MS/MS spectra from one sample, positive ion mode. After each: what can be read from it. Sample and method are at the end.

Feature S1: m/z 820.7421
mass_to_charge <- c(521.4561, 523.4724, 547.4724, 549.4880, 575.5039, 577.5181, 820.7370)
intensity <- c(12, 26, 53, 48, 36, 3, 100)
assignment <- c("C33H61O4+", "C33H63O4+", "C35H63O4+", "C35H65O4+", "C37H67O4+", "C37H69O4+", "C51H98NO6+ precursor")
Result: Level 3: TG 48:2 | C51H94O6 | [M+NH4]+. RT 10.2 min.

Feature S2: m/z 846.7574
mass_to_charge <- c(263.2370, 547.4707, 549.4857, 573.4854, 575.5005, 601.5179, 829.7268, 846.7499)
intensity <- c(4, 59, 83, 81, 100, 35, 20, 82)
assignment <- c("C18H31O+", "C35H63O4+", "C35H65O4+", "C37H65O4+", "C37H67O4+", "C39H69O4+", "C53H97O6+ (loss of NH3)", "C53H100NO6+ precursor")
Result: triacylglycerol; TG 50:3; C53H96O6; [M+NH4]+. RT 10.2 min.

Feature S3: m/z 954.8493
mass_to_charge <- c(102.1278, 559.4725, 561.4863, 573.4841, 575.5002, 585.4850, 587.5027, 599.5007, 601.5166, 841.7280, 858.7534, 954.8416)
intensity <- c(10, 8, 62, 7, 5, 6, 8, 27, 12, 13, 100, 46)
assignment <- c(NA, "C36H63O4+", "C36H65O4+", "C37H65O4+", "C37H67O4+", "C38H65O4+", "C38H67O4+", "C39H67O4+", "C39H69O4+", "C54H97O6+ (loss of C7H15N)", "C54H100NO6+ (loss of C7H12)", "C61H112NO6+ precursor")
Result: The ion is C61H112NO6+. Class: Glycerolipids. RT 10.1 min.

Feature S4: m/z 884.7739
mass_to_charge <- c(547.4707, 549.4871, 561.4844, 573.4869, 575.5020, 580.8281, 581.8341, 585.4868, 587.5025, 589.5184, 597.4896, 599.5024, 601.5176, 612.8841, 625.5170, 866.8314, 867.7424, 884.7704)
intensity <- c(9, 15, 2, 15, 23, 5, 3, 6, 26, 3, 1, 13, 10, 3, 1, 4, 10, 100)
assignment <- c("C35H63O4+", "C35H65O4+", "C36H65O4+", "C37H65O4+", "C37H67O4+", NA, NA, "C38H65O4+", "C38H67O4+", "C38H69O4+", "C39H65O4+", "C39H67O4+", "C39H69O4+", NA, "C41H69O4+", NA, "C56H99O6+ (loss of NH3)", "C56H102NO6+ precursor")
Result: Lipid: TG 53:5 (C56H98O6, [M+NH4]+). RT 10.2 min.

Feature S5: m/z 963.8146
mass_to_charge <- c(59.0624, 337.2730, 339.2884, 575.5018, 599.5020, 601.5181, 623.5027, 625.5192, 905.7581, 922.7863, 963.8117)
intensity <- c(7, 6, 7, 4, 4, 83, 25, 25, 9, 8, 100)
assignment <- c(NA, "C21H37O3+", "C21H39O3+", NA, NA, NA, NA, "C41H69O4+", "C59H101O6+ (loss of C2H6N2)", "C59H104NO6+ (loss of C2H3N)", "C61H107N2O6+ precursor")
Result: The ion is C61H107N2O6+. This ion alone may not settle the call. RT 10.2 min.

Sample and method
Organism: Mus musculus
Time: 10 months
Treatment: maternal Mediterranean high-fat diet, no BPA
Material: plasma
Dataset: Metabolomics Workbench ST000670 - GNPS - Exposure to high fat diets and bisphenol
